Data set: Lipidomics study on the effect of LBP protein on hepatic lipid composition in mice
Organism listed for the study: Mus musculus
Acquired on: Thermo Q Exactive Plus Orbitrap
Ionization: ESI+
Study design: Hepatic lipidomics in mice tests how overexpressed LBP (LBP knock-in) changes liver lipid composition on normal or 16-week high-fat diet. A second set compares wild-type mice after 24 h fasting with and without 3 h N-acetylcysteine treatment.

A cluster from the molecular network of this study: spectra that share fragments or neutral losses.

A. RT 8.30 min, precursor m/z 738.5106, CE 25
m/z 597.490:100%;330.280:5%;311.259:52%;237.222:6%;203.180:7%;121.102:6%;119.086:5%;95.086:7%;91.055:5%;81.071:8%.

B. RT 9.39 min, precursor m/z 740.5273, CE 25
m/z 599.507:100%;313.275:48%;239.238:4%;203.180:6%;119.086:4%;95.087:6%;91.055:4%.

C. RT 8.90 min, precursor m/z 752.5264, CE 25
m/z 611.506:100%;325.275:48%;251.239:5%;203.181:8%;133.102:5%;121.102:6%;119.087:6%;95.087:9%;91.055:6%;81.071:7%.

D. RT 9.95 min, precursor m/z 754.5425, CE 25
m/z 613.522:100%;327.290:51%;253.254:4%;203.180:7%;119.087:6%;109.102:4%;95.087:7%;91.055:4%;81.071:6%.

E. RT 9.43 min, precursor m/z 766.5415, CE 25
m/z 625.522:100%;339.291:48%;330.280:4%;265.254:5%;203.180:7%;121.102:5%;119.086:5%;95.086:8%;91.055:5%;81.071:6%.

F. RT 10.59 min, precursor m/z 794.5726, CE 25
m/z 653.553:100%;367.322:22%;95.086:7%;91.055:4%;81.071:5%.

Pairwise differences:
C to D: +2.016, +H2
C to F: +42.046, +C3H6
A to C: +14.016, +CH2
B to D: +14.015, +CH2
D to E: +11.999, +C

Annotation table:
C: [M+H]+ of PE 37:5, C42H74NO8P (rule-based lipid annotation).
D: Fragments are those of a phosphatidylethanolamine. Mass fits PE 37:4, C42H76NO8P, as [M+H]+.
F: Peaks explained: 95.086 C7H11+, 91.055 C7H7+, 81.071 C6H9+. [M+H]+ of PE 40:5, C45H80NO8P (rule-based lipid annotation).
A: Main product ions: 203.180 C15H23+, 95.086 C7H11+, 81.071 C6H9+. phosphatidylethanolamine; PE 36:5; C41H72NO8P; [M+H]+. Sum composition; the individual chains are not resolved.
B: [M+H]+ of PE 36:4, C41H74NO8P (rule-based lipid annotation). Sum composition; the individual chains are not resolved.
E: Level 3: PE 38:5 | C43H76NO8P | [M+H]+. Only the total of carbons and double bonds is known.
